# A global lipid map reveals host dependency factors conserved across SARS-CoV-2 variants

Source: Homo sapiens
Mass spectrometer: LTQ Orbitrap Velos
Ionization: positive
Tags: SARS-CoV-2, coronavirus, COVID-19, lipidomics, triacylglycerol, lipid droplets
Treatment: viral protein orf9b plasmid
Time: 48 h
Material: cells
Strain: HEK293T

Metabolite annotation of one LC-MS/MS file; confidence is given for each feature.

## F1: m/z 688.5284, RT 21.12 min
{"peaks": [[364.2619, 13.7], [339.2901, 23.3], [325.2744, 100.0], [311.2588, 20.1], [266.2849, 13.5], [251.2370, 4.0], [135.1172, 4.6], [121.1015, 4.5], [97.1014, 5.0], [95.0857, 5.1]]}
Ion C38H75NO7P+, likely [M+H]+ of C38H74NO7P; structure open.
Fragment ions: 95.0857 C7H11+ | 97.1014 C7H13+ | 121.1015 C9H13+ | 135.1172 C10H15+ | 251.2370 C17H31O+ | 266.2849 C18H36N+ | 311.2588 C19H35O3+ | 325.2744 C20H37O3+ | 339.2901 C21H39O3+ | 364.2619 C18H39NO4P+

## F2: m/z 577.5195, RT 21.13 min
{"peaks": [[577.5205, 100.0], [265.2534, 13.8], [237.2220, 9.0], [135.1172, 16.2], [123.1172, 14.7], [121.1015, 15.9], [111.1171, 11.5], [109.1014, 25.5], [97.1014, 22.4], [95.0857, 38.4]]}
Composition C37H69O4+; not identified further.
Fragment ions: 95.0857 C7H11+ | 97.1014 C7H13+ | 109.1014 C8H13+ | 111.1171 C8H15+ | 121.1015 C9H13+ | 123.1172 C9H15+ | 135.1172 C10H15+ | 237.2220 C16H29O+ | 265.2534 C18H33O+ | 577.5205 precursor

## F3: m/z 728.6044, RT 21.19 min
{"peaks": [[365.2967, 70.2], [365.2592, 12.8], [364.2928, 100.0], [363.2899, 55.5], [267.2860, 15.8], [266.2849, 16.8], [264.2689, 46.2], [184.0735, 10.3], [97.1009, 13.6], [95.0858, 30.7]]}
[M+H]+ of HexCer 18:1;O2/18:0, C42H81NO8 (rule-based lipid annotation).
Fragment ions: 95.0858 C7H11+ | 97.1009 C7H13+ | 264.2689 C18H34N+ | 266.2849 C18H36N+ | 363.2899 C23H39O3+

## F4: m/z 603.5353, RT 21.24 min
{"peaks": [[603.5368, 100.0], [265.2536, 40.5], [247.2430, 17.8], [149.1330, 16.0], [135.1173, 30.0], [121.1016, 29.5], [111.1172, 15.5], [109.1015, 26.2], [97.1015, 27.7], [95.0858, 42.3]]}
Composition C39H71O4+; not identified further.
Fragment ions: 95.0858 C7H11+ | 97.1015 C7H13+ | 109.1015 C8H13+ | 111.1172 C8H15+ | 121.1016 C9H13+ | 135.1173 C10H15+ | 149.1330 C11H17+ | 247.2430 C18H31+ | 265.2536 C18H33O+ | 603.5368 precursor

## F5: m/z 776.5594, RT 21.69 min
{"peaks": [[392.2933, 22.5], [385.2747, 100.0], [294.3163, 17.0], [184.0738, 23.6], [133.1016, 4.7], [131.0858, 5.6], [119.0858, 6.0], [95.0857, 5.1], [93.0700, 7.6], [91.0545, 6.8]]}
Composition C45H79NO7P+; not identified further.
Fragment ions: 91.0545 C7H7+ | 93.0700 C7H9+ | 95.0857 C7H11+ | 119.0858 C9H11+ | 131.0858 C10H11+ | 133.1016 C10H13+ | 184.0738 C5H15NO4P+ | 294.3163 C20H40N+ | 385.2747 C25H37O3+ | 392.2933 C20H43NO4P+

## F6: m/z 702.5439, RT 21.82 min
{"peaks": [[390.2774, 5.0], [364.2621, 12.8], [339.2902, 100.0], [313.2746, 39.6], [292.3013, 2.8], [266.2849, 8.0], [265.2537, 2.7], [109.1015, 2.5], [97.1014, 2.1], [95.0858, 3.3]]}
Ion C39H77NO7P+, likely [M+H]+ of C39H76NO7P; structure open.
Fragment ions: 266.2849 C18H36N+ | 313.2746 C19H37O3+ | 339.2902 C21H39O3+ | 364.2621 C18H39NO4P+ | 390.2774 C20H41NO4P+

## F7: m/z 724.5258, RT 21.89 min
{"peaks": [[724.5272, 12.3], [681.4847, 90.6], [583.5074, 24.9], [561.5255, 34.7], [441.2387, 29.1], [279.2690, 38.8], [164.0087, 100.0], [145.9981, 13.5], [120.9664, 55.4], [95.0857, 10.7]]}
Ion C39H76NNaO7P+, likely [M+Na]+ of C39H76NO7P; structure open.
Fragment ions: 95.0857 C7H11+ | 145.9981 C2H6NNaO3P+ | 164.0087 C2H8NNaO4P+ | 279.2690 C19H35O+ | 441.2387 C21H39NaO6P+ | 561.5255 C37H69O3+ | 583.5074 C37H68NaO3+ | 681.4847 C37H71NaO7P+ | 724.5272 precursor

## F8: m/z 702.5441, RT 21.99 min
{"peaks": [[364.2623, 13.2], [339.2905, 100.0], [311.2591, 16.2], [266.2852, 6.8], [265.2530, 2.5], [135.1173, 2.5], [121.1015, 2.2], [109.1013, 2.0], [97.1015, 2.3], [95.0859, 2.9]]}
Ion C39H77NO7P+, likely [M+H]+ of C39H76NO7P; structure open. Class: Glycerophospholipids.
Fragment ions: 266.2852 C18H36N+ | 311.2591 C19H35O3+ | 339.2905 C21H39O3+ | 364.2623 C18H39NO4P+

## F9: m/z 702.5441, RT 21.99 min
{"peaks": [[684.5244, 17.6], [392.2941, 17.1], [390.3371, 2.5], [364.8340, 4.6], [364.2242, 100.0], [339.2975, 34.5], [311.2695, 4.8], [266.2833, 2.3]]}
Composition C39H77NO7P+; not identified further.
Fragment ions: 364.2242 C17H35NO5P+ | 392.2941 C20H43NO4P+

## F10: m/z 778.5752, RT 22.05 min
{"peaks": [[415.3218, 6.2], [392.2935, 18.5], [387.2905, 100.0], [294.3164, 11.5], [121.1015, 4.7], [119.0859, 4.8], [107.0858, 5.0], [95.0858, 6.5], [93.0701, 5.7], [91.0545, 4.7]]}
Composition C45H81NO7P+; not identified further.
Fragment ions: 91.0545 C7H7+ | 93.0701 C7H9+ | 95.0858 C7H11+ | 107.0858 C8H11+ | 119.0859 C9H11+ | 121.1015 C9H13+ | 294.3164 C20H40N+ | 387.2905 C25H39O3+ | 392.2935 C20H43NO4P+ | 415.3218 C27H43O3+

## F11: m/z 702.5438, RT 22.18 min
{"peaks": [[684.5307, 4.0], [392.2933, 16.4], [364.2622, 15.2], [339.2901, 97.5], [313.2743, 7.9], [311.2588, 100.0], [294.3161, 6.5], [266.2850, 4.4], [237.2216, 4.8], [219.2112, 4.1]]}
Ion C39H77NO7P+, likely [M+H]+ of C39H76NO7P; structure open.
Fragment ions: 219.2112 C16H27+ | 237.2216 C16H29O+ | 266.2850 C18H36N+ | 294.3161 C20H40N+ | 311.2588 C19H35O3+ | 313.2743 C19H37O3+ | 339.2901 C21H39O3+ | 364.2622 C18H39NO4P+ | 392.2933 C20H43NO4P+

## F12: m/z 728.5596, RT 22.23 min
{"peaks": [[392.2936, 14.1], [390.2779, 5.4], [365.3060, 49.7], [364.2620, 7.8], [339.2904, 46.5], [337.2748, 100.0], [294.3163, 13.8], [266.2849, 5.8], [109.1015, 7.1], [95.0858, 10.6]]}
Ion C41H79NO7P+, likely [M+H]+ of C41H78NO7P; structure open. Class: Glycerophospholipids.
Fragment ions: 95.0858 C7H11+ | 109.1015 C8H13+ | 266.2849 C18H36N+ | 294.3163 C20H40N+ | 337.2748 C21H37O3+ | 339.2904 C21H39O3+ | 364.2620 C18H39NO4P+ | 365.3060 C23H41O3+ | 390.2779 C20H41NO4P+ | 392.2936 C20H43NO4P+

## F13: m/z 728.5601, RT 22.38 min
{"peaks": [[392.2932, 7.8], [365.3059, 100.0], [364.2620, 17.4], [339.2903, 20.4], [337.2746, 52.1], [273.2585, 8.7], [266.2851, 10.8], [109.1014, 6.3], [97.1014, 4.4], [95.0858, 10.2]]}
Ion C41H79NO7P+, likely [M+H]+ of C41H78NO7P; structure open. Class: Glycerophospholipids.
Fragment ions: 95.0858 C7H11+ | 97.1014 C7H13+ | 109.1014 C8H13+ | 266.2851 C18H36N+ | 273.2585 C20H33+ | 337.2746 C21H37O3+ | 339.2903 C21H39O3+ | 364.2620 C18H39NO4P+ | 365.3059 C23H41O3+ | 392.2932 C20H43NO4P+

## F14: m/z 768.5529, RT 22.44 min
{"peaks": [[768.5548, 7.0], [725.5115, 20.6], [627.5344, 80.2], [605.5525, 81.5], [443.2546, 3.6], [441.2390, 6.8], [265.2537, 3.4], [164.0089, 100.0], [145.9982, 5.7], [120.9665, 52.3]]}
Lipid PE 36:1 (C41H80NO8P, [M+Na]+); chains and positions are not fixed.
Fragment ions: 145.9982 C2H6NNaO3P+ | 164.0089 C2H8NNaO4P+ | 441.2390 C21H39NaO6P+ | 605.5525 C39H73O4+ | 627.5344 C39H72NaO4+ | 725.5115 C39H75NaO8P+ | 768.5548 precursor

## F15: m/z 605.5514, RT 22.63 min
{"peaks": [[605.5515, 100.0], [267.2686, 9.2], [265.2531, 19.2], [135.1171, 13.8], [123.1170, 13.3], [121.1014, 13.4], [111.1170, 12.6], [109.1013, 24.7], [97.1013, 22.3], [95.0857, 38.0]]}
Composition C39H73O4+; not identified further. Class: Glycerolipids.
Fragment ions: 95.0857 C7H11+ | 97.1013 C7H13+ | 109.1013 C8H13+ | 111.1170 C8H15+ | 121.1014 C9H13+ | 123.1170 C9H15+ | 135.1171 C10H15+ | 265.2531 C18H33O+ | 267.2686 C18H35O+ | 605.5515 precursor

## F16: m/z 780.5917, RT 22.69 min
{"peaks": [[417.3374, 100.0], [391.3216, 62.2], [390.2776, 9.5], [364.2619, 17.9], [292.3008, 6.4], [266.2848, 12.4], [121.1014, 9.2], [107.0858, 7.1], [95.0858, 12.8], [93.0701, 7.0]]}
Composition C45H83NO7P+; not identified further.
Fragment ions: 93.0701 C7H9+ | 95.0858 C7H11+ | 107.0858 C8H11+ | 121.1014 C9H13+ | 266.2848 C18H36N+ | 292.3008 C20H38N+ | 364.2619 C18H39NO4P+ | 390.2776 C20H41NO4P+ | 391.3216 C25H43O3+ | 417.3374 C27H45O3+

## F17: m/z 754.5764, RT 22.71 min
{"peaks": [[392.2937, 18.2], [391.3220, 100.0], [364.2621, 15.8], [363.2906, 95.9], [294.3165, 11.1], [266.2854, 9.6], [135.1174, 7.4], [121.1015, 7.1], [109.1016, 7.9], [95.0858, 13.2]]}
Composition C43H81NO7P+; not identified further.
Fragment ions: 95.0858 C7H11+ | 109.1016 C8H13+ | 121.1015 C9H13+ | 135.1174 C10H15+ | 266.2854 C18H36N+ | 294.3165 C20H40N+ | 363.2906 C23H39O3+ | 364.2621 C18H39NO4P+ | 391.3220 C25H43O3+ | 392.2937 C20H43NO4P+

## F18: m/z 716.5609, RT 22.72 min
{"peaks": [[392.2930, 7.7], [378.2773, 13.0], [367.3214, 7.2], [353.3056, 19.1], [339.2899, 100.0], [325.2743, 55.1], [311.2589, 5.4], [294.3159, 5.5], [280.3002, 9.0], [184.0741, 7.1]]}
Composition C40H79NO7P+; not identified further.
Fragment ions: 184.0741 C5H15NO4P+ | 280.3002 C19H38N+ | 294.3159 C20H40N+ | 311.2589 C19H35O3+ | 325.2743 C20H37O3+ | 339.2899 C21H39O3+ | 353.3056 C22H41O3+ | 367.3214 C23H43O3+ | 378.2773 C19H41NO4P+ | 392.2930 C20H43NO4P+

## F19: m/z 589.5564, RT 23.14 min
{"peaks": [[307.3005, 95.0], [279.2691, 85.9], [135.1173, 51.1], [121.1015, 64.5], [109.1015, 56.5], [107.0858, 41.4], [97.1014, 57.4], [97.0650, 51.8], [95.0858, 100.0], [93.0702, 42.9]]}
Composition C39H73O3+; not identified further.
Fragment ions: 93.0702 C7H9+ | 95.0858 C7H11+ | 97.0650 C6H9O+ | 97.1014 C7H13+ | 107.0858 C8H11+ | 109.1015 C8H13+ | 121.1015 C9H13+ | 135.1173 C10H15+ | 279.2691 C19H35O+ | 307.3005 C21H39O+

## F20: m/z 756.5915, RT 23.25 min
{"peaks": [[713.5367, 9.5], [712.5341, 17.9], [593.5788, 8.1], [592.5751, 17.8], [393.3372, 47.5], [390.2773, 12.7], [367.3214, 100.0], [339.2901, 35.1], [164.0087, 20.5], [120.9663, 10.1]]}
Composition C43H83NO7P+; not identified further.
Fragment ions: 339.2901 C21H39O3+ | 367.3214 C23H43O3+ | 390.2773 C20H41NO4P+ | 393.3372 C25H45O3+

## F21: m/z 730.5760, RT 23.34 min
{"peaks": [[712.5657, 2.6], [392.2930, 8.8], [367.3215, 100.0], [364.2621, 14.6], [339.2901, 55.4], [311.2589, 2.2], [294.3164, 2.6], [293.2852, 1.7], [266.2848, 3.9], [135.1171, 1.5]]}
Composition C41H81NO7P+; not identified further.
Fragment ions: 339.2901 C21H39O3+ | 364.2621 C18H39NO4P+ | 367.3215 C23H43O3+ | 392.2930 C20H43NO4P+

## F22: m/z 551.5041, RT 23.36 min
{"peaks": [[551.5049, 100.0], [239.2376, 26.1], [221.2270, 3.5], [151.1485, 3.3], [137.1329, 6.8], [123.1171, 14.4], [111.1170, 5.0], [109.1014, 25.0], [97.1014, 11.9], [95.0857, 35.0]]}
Composition C35H67O4+; not identified further.
Fragment ions: 95.0857 C7H11+ | 97.1014 C7H13+ | 109.1014 C8H13+ | 111.1170 C8H15+ | 123.1171 C9H15+ | 137.1329 C10H17+ | 151.1485 C11H19+ | 221.2270 C16H29+ | 239.2376 C16H31O+ | 551.5049 precursor

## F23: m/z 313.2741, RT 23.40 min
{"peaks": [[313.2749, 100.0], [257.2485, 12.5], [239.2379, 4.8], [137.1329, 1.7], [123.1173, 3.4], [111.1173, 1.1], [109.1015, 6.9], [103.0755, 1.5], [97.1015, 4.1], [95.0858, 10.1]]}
Composition C19H37O3+; not identified further. May be an in-source fragment.
Fragment ions: 95.0858 C7H11+ | 97.1015 C7H13+ | 103.0755 C5H11O2+ | 109.1015 C8H13+ | 111.1173 C8H15+ | 123.1173 C9H15+ | 137.1329 C10H17+ | 239.2379 C16H31O+ | 257.2485 C16H33O2+ | 313.2749 precursor

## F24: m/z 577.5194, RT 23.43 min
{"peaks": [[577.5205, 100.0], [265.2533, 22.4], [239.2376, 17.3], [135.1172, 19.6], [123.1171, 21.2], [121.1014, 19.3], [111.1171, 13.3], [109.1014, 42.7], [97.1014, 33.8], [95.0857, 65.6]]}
Composition C37H69O4+; not identified further.
Fragment ions: 95.0857 C7H11+ | 97.1014 C7H13+ | 109.1014 C8H13+ | 111.1171 C8H15+ | 121.1014 C9H13+ | 123.1171 C9H15+ | 135.1172 C10H15+ | 239.2376 C16H31O+ | 265.2533 C18H33O+ | 577.5205 precursor

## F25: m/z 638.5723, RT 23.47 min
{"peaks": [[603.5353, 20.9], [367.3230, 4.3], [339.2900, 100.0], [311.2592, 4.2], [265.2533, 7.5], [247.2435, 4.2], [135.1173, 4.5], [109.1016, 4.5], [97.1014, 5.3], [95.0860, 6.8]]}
Level 3: DG 18:1_18:1 | C39H72O5 | [M+NH4]+.
Fragment ions: 95.0860 C7H11+ | 97.1014 C7H13+ | 109.1016 C8H13+ | 135.1173 C10H15+ | 247.2435 C18H31+ | 265.2533 C18H33O+ | 311.2592 C19H35O3+ | 339.2900 C21H39O3+ | 603.5353 C39H71O4+

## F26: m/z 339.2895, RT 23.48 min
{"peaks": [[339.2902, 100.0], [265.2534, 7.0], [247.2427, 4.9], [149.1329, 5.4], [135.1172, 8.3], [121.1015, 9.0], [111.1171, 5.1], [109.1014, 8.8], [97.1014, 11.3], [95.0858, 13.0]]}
Composition C21H39O3+; not identified further. May be an in-source fragment.
Fragment ions: 95.0858 C7H11+ | 97.1014 C7H13+ | 109.1014 C8H13+ | 111.1171 C8H15+ | 121.1015 C9H13+ | 135.1172 C10H15+ | 149.1329 C11H17+ | 247.2427 C18H31+ | 265.2534 C18H33O+ | 339.2902 precursor

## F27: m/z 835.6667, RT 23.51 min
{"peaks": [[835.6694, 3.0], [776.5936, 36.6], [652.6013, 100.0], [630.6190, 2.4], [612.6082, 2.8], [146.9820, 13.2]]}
Lipid SM 42:2;O2 (C47H93N2O6P, [M+Na]+); chains and positions are not fixed.
Fragment ions: 146.9820 C2H5NaO4P+ | 652.6013 C42H79NNaO2+ | 776.5936 C44H84NNaO6P+ | 835.6694 precursor

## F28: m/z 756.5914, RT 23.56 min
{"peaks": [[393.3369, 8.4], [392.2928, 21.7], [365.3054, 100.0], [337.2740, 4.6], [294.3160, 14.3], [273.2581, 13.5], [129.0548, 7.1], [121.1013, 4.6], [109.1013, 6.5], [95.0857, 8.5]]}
Composition C43H83NO7P+; not identified further. Class: Glycerophospholipids.
Fragment ions: 95.0857 C7H11+ | 109.1013 C8H13+ | 121.1013 C9H13+ | 129.0548 C6H9O3+ | 273.2581 C20H33+ | 294.3160 C20H40N+ | 337.2740 C21H37O3+ | 365.3054 C23H41O3+ | 392.2928 C20H43NO4P+ | 393.3369 C25H45O3+

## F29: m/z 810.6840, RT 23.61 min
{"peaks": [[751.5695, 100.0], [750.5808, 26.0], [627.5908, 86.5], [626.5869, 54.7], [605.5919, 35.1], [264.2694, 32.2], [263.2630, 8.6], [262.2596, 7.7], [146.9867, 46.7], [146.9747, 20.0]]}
HexCer 18:1;O2/24:1, C48H91NO8, [M+H]+; hexosylceramide by its class-specific fragments.
Fragment ions: 264.2694 C18H34N+

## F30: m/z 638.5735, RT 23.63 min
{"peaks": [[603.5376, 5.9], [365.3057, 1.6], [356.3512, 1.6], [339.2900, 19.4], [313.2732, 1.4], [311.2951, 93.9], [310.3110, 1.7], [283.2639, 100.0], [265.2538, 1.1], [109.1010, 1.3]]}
Ion C39H76NO5+, likely [M+NH4]+ of C39H72O5; structure open. Class: Glycerolipids.
Fragment ions: 283.2639 C18H35O2+ | 311.2951 C20H39O2+ | 339.2900 C21H39O3+ | 603.5376 C39H71O4+
